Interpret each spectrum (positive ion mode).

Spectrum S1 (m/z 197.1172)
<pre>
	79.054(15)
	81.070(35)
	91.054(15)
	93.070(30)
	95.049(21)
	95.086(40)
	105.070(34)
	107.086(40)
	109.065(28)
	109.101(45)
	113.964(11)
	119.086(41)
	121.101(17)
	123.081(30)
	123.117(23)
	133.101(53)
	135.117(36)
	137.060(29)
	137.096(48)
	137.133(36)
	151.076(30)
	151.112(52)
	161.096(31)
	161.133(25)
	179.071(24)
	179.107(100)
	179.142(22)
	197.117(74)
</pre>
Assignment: The ion is C11H17O3+. RT = 836 s.
Possible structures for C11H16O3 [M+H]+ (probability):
  Loliolide, CC1(C)CC(O)CC2(C)OC(=O)C=C12 (0.18)
  something else (0.82)
Peaks:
  79.054 = C6H7+ (loss of C5H10O3)
  81.070 = C6H9+ (loss of C5H8O3)
  91.054 = C7H7+ (loss of C4H10O3)
  93.070 = C7H9+ (loss of C4H8O3)
  95.049 = C6H7O+ (loss of C5H10O2)
  95.086 = C7H11+ (loss of C4H6O3)
  105.070 = C8H9+ (loss of C3H8O3)
  107.086 = C8H11+ (loss of C3H6O3)
  109.065 = C7H9O+ (loss of C4H8O2)
  109.101 = C8H13+ (loss of C3H4O3)
  119.086 = C9H11+ (loss of C2H6O3)
  121.101 = C9H13+ (loss of C2H4O3)
  123.081 = C8H11O+ (loss of C3H6O2)
  123.117 = C9H15+ (loss of C2H2O3)
  135.117 = C10H15+ (loss of CH2O3)
  137.060 = C8H9O2+ (loss of C3H8O)
  137.096 = C9H13O+ (loss of C2H4O2)
  151.076 = C9H11O2+ (loss of C2H6O)
  151.112 = C10H15O+ (loss of CH2O2)
  161.096 = C11H13O+ (loss of 2 H2O)
  179.107 = C11H15O2+ (loss of H2O)
  197.117 = C11H17O3+ (precursor)

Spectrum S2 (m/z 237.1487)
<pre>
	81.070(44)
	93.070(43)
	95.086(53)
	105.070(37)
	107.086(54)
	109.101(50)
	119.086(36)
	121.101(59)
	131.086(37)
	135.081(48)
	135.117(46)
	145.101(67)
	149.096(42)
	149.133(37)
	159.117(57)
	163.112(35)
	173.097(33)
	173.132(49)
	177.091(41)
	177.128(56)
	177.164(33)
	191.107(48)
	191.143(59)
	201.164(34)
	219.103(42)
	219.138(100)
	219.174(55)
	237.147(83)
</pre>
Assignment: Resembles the [M+H]+ spectrum of parthenolide (C=C1C(=O)OC2C1CCC(C)=CCCC1(C)OC21, m/z 249.1485); the precursor differs by -C. So [M+H]+ of C14H20O3. The scaffold is a hypothesis. RT = 862 s.
Peaks:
  81.070 = C6H9+ (loss of C8H12O3)
  93.070 = C7H9+ (loss of C7H12O3)
  95.086 = C7H11+ (loss of C7H10O3)
  105.070 = C8H9+ (loss of C6H12O3)
  107.086 = C8H11+ (loss of C6H10O3)
  109.101 = C8H13+ (loss of C6H8O3)
  119.086 = C9H11+ (loss of C5H10O3)
  121.101 = C9H13+ (loss of C5H8O3)
  131.086 = C10H11+ (loss of C4H10O3)
  135.081 = C9H11O+ (loss of C5H10O2)
  135.117 = C10H15+ (loss of C4H6O3)
  145.101 = C11H13+ (loss of C3H8O3)
  149.096 = C10H13O+ (loss of C4H8O2)
  149.133 = C11H17+ (loss of C3H4O3)
  159.117 = C12H15+ (loss of C2H6O3)
  163.112 = C11H15O+ (loss of C3H6O2)
  173.097 = C12H13O+ (loss of C2H8O2)
  173.132 = C13H17+ (loss of CH2O2 + H2O)
  177.091 = C11H13O2+ (loss of C3H8O)
  177.128 = C12H17O+ (loss of C2H4O2)
  191.107 = C12H15O2+ (loss of C2H6O)
  191.143 = C13H19O+ (loss of CH2O2)
  219.138 = C14H19O2+ (loss of H2O)
  237.147 = C14H21O3+ (precursor)

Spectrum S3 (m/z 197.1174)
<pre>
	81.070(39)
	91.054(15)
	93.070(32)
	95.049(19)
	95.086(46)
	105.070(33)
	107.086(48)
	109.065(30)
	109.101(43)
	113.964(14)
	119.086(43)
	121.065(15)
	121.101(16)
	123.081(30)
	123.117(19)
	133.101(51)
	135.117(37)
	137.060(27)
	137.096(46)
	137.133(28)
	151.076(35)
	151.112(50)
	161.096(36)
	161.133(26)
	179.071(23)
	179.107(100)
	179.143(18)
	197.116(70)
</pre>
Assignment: Not annotated. RT = 875 s

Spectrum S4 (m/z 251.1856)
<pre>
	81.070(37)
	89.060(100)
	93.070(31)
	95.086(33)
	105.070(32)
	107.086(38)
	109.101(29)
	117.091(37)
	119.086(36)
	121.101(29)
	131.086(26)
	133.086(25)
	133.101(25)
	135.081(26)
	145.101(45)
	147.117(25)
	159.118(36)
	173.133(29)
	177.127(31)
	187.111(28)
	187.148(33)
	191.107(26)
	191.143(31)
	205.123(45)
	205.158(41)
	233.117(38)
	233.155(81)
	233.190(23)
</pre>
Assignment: Likely formula C12H26O5 ([M+H]+, ion C12H27O5+). Likely class: Organooxygen compounds. RT = 890 s.
Peaks:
  81.070 = C6H9+ (loss of C6H18O5)
  89.060 = C4H9O2+ (loss of C8H18O3)
  93.070 = C7H9+ (loss of C5H18O5)
  95.086 = C7H11+ (loss of C5H16O5)
  105.070 = C8H9+ (loss of C4H18O5)
  107.086 = C8H11+ (loss of C4H16O5)
  109.101 = C8H13+ (loss of C4H14O5)
  117.091 = C6H13O2+ (loss of C6H14O3)
  119.086 = C9H11+ (loss of C3H16O5)
  121.101 = C9H13+ (loss of C3H14O5)
  131.086 = C10H11+ (loss of C2H16O5)
  135.081 = C9H11O+ (loss of C3H16O4)
  147.117 = C11H15+ (loss of CH12O5)

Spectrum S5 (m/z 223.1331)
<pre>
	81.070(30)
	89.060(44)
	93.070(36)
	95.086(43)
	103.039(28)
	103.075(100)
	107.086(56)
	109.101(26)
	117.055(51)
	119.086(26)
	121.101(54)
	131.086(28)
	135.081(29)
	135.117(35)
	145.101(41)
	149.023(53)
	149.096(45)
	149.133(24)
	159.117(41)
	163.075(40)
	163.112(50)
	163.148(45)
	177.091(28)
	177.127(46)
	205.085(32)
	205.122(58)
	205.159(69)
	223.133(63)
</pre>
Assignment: The ion is C13H19O3+. RT = 893 s.
Peaks:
  81.070 = C6H9+ (loss of C7H10O3)
  93.070 = C7H9+ (loss of C6H10O3)
  95.086 = C7H11+ (loss of C6H8O3)
  103.039 = C4H7O3+ (loss of C9H12)
  103.075 = C5H11O2+ (loss of C8H8O)
  107.086 = C8H11+ (loss of C5H8O3)
  109.101 = C8H13+ (loss of C5H6O3)
  117.055 = C5H9O3+ (loss of C8H10)
  119.086 = C9H11+ (loss of C4H8O3)
  121.101 = C9H13+ (loss of C4H6O3)
  131.086 = C10H11+ (loss of C3H8O3)
  135.081 = C9H11O+ (loss of C4H8O2)
  135.117 = C10H15+ (loss of C3H4O3)
  145.101 = C11H13+ (loss of C2H6O3)
  149.096 = C10H13O+ (loss of C3H6O2)
  149.133 = C11H17+ (loss of C2H2O3)
  159.117 = C12H15+ (loss of CH2O2 + H2O)
  163.075 = C10H11O2+ (loss of C3H8O)
  163.112 = C11H15O+ (loss of C2H4O2)
  177.091 = C11H13O2+ (loss of C2H6O)
  177.127 = C12H17O+ (loss of CH2O2)
  205.122 = C13H17O2+ (loss of H2O)
  223.133 = C13H19O3+ (precursor)

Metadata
Source given for the study: environmental samples
MS platform: Q Exactive
Preparation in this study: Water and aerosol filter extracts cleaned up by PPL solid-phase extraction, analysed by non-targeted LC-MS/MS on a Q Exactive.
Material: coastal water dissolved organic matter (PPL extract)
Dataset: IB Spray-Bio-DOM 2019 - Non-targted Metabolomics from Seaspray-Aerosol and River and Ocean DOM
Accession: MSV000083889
